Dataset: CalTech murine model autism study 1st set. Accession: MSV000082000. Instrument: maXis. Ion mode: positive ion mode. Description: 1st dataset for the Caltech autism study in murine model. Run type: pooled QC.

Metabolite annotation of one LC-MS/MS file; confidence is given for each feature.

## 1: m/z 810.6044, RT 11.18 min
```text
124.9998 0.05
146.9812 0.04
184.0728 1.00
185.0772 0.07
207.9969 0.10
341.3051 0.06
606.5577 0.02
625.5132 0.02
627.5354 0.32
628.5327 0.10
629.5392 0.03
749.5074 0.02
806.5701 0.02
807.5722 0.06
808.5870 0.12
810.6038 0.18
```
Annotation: Likely formula C46H84NO8P ([M+H]+, ion C46H85NO8P+).
Assigned peaks: 124.9998 C2H6O4P+ | 184.0728 C5H15NO4P+ | 341.3051 C21H41O3+ | 810.6038 C46H85NO8P+ (precursor)

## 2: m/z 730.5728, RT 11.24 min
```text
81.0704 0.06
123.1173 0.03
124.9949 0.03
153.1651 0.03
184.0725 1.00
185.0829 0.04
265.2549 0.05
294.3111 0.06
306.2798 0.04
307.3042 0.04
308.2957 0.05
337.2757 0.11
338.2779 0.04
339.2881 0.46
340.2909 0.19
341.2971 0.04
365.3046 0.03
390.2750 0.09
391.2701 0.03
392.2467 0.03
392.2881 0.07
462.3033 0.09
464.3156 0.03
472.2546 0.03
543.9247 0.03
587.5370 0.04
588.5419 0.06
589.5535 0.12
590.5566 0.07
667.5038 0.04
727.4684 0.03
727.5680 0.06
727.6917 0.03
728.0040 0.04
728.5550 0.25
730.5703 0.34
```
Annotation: Composition C41H81NO7P+; not identified further.
Assigned peaks: 81.0704 C6H9+ | 184.0725 C5H15NO4P+ | 308.2957 C20H38NO+ | 337.2757 C24H35N+• | 339.2881 C21H39O3+ | 392.2881 C20H43NO4P+ | 587.5370 C39H71O3+ (loss of C2H10NO4P) | 588.5419 C35H75NO3P+ (loss of C6H6O4) | 589.5535 C39H73O3+ (loss of C2H8NO4P) | 730.5703 C41H81NO7P+ (precursor)

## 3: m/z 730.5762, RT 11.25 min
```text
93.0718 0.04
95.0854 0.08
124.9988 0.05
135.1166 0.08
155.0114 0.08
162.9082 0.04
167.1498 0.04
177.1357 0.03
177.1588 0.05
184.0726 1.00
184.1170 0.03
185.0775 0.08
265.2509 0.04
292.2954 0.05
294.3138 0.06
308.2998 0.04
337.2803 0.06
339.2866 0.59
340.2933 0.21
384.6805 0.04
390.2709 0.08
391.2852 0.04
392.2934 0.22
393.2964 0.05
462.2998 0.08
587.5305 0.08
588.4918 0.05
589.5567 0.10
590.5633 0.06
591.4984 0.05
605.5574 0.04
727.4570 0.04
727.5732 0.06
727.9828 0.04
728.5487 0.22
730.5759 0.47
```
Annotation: Composition C41H81NO7P+; not identified further. Class: Glycerophospholipids.
Assigned peaks: 95.0854 C7H11+ | 124.9988 C2H6O4P+ | 135.1166 C10H15+ | 184.0726 C5H15NO4P+ | 294.3138 C20H40N+ | 339.2866 C21H39O3+ | 589.5567 C39H73O3+ (loss of C2H8NO4P) | 590.5633 C35H77NO3P+ (loss of C6H4O4) | 730.5759 C41H81NO7P+ (precursor)

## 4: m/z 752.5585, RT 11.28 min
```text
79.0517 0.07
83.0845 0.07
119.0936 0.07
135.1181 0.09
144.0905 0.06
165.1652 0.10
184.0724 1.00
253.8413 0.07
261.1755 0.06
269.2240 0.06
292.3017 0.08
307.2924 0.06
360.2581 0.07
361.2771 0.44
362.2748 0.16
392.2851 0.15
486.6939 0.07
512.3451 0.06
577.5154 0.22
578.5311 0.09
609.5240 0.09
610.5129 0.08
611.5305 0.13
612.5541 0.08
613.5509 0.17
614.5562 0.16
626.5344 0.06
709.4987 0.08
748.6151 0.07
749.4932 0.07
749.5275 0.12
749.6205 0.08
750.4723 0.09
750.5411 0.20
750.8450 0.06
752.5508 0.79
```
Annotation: Composition C41H80NNaO7P+; not identified further. Class: Glycerophospholipids. This ion alone may not settle the call.
Assigned peaks: 83.0845 C6H11+ | 361.2771 C26H35N+• | 578.5311 C40H68NO+ (loss of CH12NaO6P) | 613.5509 C39H74NaO3+ (loss of C2H6NO4P) | 752.5508 C41H80NNaO7P+ (precursor)

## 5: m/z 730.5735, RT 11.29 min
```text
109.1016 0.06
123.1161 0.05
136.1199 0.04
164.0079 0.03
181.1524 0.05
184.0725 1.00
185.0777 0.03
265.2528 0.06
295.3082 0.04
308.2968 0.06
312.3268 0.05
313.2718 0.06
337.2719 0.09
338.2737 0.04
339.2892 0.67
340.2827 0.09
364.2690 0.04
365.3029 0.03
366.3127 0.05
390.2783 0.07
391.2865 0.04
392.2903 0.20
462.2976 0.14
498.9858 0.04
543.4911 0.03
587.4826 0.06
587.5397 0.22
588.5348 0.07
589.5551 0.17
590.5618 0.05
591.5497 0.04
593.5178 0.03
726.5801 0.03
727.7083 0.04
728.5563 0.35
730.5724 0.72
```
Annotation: Composition C41H81NO7P+; not identified further.
Assigned peaks: 109.1016 C8H13+ | 123.1161 C9H15+ | 184.0725 C5H15NO4P+ | 265.2528 C18H33O+ | 312.3268 C20H42NO+ | 313.2718 C19H37O3+ | 337.2719 C21H37O3+ | 339.2892 C21H39O3+ | 340.2827 C20H38NO3+ | 392.2903 C20H43NO4P+ | 462.2976 C23H45NO6P+ | 587.5397 C39H71O3+ (loss of C2H10NO4P) | 588.5348 C38H70NO3+ (loss of C3H11O4P) | 589.5551 C39H73O3+ (loss of C2H8NO4P) | 590.5618 C35H77NO3P+ (loss of C6H4O4) | 730.5724 C41H81NO7P+ (precursor)

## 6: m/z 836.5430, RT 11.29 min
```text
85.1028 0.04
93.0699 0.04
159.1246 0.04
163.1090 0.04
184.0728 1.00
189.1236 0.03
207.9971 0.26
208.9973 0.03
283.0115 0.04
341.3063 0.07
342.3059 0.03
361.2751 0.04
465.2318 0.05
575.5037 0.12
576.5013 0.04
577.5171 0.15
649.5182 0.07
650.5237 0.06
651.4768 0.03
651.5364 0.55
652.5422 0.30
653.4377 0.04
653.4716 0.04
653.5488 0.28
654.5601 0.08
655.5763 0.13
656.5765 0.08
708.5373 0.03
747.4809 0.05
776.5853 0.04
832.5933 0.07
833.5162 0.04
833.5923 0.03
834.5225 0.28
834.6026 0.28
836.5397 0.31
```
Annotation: Fragments are those of a phosphatidylserine. Mass fits PS 40:6, C46H78NO10P, as [M+H]+. Sum composition; the individual chains are not resolved.
Assigned peaks: 577.5171 C37H69O4+ | 650.5237 C39H73NO4P+ (loss of C7H6O6) | 652.5422 C39H75NO4P+ (loss of C7H4O6) | 653.5488 C43H73O4+ (loss of C3H6NO6P) | 836.5397 C46H79NO10P+ (precursor)

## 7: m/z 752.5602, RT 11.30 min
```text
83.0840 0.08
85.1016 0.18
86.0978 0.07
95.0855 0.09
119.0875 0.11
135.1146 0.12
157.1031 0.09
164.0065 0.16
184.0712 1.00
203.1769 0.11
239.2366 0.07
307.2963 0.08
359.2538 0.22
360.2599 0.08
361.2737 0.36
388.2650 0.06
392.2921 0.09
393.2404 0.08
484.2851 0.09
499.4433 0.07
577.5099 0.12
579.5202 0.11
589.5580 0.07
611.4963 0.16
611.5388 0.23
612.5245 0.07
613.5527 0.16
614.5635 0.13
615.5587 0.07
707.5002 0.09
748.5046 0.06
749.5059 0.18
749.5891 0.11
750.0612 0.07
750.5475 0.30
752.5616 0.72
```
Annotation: Formula only (level 4): ion C43H79NO7P+; adduct uncertain.
Assigned peaks: 83.0840 C6H11+ | 85.1016 C6H13+ | 95.0855 C7H11+ | 184.0712 C5H15NO4P+ | 239.2366 C16H31O+ | 307.2963 C21H39O+ | 361.2737 C23H37O3+ | 388.2650 C27H34NO+ | 611.5388 C41H71O3+ (loss of C2H8NO4P) | 613.5527 C41H73O3+ (loss of C2H6NO4P) | 707.5002 C41H72O7P+ (loss of C2H7N) | 752.5616 C43H79NO7P+ (precursor)

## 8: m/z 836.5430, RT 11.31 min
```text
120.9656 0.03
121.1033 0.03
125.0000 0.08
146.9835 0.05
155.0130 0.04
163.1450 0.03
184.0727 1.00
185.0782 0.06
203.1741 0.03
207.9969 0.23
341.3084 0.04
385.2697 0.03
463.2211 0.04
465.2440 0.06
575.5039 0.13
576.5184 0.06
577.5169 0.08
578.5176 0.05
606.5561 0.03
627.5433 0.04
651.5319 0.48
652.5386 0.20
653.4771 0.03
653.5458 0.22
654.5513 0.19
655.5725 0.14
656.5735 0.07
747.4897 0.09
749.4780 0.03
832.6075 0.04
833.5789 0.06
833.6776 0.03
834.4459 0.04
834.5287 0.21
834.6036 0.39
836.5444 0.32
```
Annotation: Likely formula C46H78NO10P ([M+H]+, ion C46H79NO10P+).
Assigned peaks: 125.0000 C2H6O4P+ | 146.9835 C4H4O4P+ | 184.0727 C5H15NO4P+ | 576.5184 C33H70NO6+ | 577.5169 C37H69O4+ | 652.5386 C39H75NO4P+ (loss of C7H4O6) | 653.5458 C43H73O4+ (loss of C3H6NO6P) | 747.4897 C43H72O8P+ (loss of C3H7NO2) | 836.5444 C46H79NO10P+ (precursor)

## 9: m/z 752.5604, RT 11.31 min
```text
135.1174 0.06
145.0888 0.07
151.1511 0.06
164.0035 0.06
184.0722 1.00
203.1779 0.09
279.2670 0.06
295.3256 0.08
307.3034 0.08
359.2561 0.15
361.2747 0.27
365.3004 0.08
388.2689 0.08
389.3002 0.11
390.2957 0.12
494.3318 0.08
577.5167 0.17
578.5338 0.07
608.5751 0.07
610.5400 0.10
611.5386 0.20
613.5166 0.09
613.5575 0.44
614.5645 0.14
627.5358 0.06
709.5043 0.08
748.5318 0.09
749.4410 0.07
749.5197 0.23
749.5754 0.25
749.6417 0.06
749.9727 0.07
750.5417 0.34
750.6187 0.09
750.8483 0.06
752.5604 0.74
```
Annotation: Level 4: C43H79NO7P+.
Assigned peaks: 135.1174 C10H15+ | 184.0722 C5H15NO4P+ | 203.1779 C15H23+ | 279.2670 C19H35O+ | 359.2561 C23H35O3+ | 577.5167 C37H69O4+ (loss of C6H10NO3P) | 608.5751 C42H74NO+ (loss of CH5O6P) | 611.5386 C41H71O3+ (loss of C2H8NO4P) | 613.5166 C40H69O4+ (loss of C3H10NO3P) | 613.5575 C41H73O3+ (loss of C2H6NO4P) | 627.5358 C41H71O4+ (loss of C2H8NO3P) | 752.5604 C43H79NO7P+ (precursor)

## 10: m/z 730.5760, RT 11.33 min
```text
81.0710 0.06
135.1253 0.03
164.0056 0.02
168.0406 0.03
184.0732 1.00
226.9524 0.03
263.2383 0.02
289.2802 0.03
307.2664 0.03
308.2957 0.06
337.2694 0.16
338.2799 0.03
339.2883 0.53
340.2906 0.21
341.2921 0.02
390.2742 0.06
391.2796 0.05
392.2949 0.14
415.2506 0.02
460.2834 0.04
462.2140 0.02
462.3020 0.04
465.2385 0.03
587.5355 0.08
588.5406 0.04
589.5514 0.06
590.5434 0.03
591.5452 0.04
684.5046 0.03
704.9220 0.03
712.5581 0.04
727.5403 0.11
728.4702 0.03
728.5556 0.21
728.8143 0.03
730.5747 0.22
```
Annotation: Composition C41H81NO7P+; not identified further. Class: Glycerophospholipids.
Assigned peaks: 184.0732 C5H15NO4P+ | 308.2957 C20H38NO+ | 339.2883 C21H39O3+ | 390.2742 C20H41NO4P+ | 392.2949 C27H38NO+ | 587.5355 C39H71O3+ (loss of C2H10NO4P) | 589.5514 C39H73O3+ (loss of C2H8NO4P) | 591.5452 C35H76O4P+ (loss of C6H5NO3) | 730.5747 C41H81NO7P+ (precursor)

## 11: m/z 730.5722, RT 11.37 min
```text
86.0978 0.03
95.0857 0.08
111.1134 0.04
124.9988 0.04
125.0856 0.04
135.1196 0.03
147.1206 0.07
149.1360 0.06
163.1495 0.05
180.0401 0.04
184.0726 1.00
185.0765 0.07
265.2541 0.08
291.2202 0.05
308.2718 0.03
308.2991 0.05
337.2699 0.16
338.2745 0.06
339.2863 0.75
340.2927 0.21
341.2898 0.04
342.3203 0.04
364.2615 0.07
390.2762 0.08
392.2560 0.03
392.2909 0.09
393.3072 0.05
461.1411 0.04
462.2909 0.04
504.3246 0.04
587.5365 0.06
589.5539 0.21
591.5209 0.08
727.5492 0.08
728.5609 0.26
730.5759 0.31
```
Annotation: Composition C41H81NO7P+; not identified further.
Assigned peaks: 95.0857 C7H11+ | 124.9988 C2H6O4P+ | 184.0726 C5H15NO4P+ | 339.2863 C21H39O3+ | 587.5365 C39H71O3+ (loss of C2H10NO4P) | 589.5539 C39H73O3+ (loss of C2H8NO4P) | 730.5759 C41H81NO7P+ (precursor)

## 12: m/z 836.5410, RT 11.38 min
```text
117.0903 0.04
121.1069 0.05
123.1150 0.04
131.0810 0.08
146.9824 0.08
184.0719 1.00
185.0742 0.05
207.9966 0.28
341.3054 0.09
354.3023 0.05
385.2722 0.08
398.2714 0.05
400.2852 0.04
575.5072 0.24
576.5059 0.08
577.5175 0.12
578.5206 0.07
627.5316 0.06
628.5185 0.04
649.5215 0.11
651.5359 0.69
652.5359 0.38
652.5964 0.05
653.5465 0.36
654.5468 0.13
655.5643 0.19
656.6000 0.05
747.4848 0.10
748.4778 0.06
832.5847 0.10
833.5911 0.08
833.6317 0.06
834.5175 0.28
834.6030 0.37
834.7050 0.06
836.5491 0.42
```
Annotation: Likely formula C46H78NO10P ([M+H]+, ion C46H79NO10P+).
Assigned peaks: 184.0719 C5H15NO4P+ | 341.3054 C21H41O3+ | 400.2852 C25H38NO3+ | 576.5059 C33H71NO4P+ | 577.5175 C37H69O4+ | 627.5316 C41H71O4+ | 653.5465 C43H73O4+ (loss of C3H6NO6P) | 655.5643 C43H75O4+ (loss of C3H4NO6P) | 656.6000 C43H78NO3+ (loss of C3HO7P) | 836.5491 C46H79NO10P+ (precursor)

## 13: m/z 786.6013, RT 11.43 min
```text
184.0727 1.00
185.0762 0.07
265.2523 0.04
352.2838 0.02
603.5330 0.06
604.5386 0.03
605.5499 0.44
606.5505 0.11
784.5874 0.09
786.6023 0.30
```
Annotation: phosphatidylcholine; PC 36:2; C44H84NO8P; [M+H]+.
Assigned peaks: 184.0727 C5H15NO4P+ | 603.5330 C39H71O4+ (loss of C5H14NO4P) | 605.5499 C39H73O4+ (loss of C5H12NO4P) | 786.6023 C44H85NO8P+ (precursor)

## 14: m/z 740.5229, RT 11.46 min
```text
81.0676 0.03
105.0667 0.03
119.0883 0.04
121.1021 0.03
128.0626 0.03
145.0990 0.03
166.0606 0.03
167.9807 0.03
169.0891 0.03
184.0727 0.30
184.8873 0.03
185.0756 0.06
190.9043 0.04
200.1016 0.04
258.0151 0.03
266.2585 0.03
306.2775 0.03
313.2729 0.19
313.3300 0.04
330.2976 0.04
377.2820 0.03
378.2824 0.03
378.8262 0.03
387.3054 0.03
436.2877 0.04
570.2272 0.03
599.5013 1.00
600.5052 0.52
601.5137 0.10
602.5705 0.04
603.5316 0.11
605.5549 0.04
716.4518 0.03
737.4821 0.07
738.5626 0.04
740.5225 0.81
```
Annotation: Composition C41H75NO8P+; not identified further.
Assigned peaks: 184.0727 C5H15NO4P+ | 313.2729 C19H37O3+ | 330.2976 C19H40NO3+ | 599.5013 C39H67O4+ (loss of C2H8NO4P) | 600.5052 C35H71NO4P+ (loss of C6H4O4) | 601.5137 C39H69O4+ (loss of C2H6NO4P) | 603.5316 C39H71O4+ (loss of C2H4NO4P) | 740.5225 C41H75NO8P+ (precursor)

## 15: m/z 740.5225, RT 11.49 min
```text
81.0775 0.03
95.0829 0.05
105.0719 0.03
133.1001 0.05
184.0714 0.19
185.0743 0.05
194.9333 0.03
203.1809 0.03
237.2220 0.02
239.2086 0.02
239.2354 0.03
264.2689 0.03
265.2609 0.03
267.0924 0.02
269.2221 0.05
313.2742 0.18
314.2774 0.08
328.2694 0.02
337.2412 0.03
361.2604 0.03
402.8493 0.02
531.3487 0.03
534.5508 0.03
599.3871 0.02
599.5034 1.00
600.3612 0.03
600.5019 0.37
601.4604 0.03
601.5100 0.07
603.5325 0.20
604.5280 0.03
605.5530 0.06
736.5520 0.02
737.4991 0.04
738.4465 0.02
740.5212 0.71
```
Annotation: Composition C41H75NO8P+; not identified further.
Assigned peaks: 133.1001 C10H13+ | 184.0714 C5H15NO4P+ | 313.2742 C19H37O3+ | 599.5034 C39H67O4+ (loss of C2H8NO4P) | 603.5325 C39H71O4+ (loss of C2H4NO4P) | 740.5212 C41H75NO8P+ (precursor)

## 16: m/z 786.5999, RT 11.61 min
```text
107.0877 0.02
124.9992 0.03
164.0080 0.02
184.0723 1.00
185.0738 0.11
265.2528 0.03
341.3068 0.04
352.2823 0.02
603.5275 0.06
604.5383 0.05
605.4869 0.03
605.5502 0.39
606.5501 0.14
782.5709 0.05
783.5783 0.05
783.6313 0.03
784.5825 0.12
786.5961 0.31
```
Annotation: [M+H]+ of PC 36:2, C44H84NO8P (rule-based lipid annotation).
Assigned peaks: 184.0723 C5H15NO4P+ | 604.5383 C35H75NO4P+ (loss of C9H10O4) | 605.5502 C39H73O4+ (loss of C5H12NO4P) | 786.5961 C44H85NO8P+ (precursor)

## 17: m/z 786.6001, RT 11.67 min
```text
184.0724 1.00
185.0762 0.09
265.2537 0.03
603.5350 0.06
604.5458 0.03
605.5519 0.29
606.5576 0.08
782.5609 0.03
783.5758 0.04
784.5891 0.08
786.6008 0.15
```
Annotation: Lipid: PC 36:2 (C44H84NO8P, [M+H]+).
Assigned peaks: 184.0724 C5H15NO4P+ | 786.6008 C44H85NO8P+ (precursor)

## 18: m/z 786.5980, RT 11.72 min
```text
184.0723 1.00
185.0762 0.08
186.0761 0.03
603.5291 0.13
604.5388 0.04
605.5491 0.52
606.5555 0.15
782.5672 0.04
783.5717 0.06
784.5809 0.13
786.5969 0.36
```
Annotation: phosphatidylcholine; PC 36:2; C44H84NO8P; [M+H]+.
Assigned peaks: 184.0723 C5H15NO4P+ | 603.5291 C39H71O4+ (loss of C5H14NO4P) | 605.5491 C39H73O4+ (loss of C5H12NO4P) | 786.5969 C44H85NO8P+ (precursor)
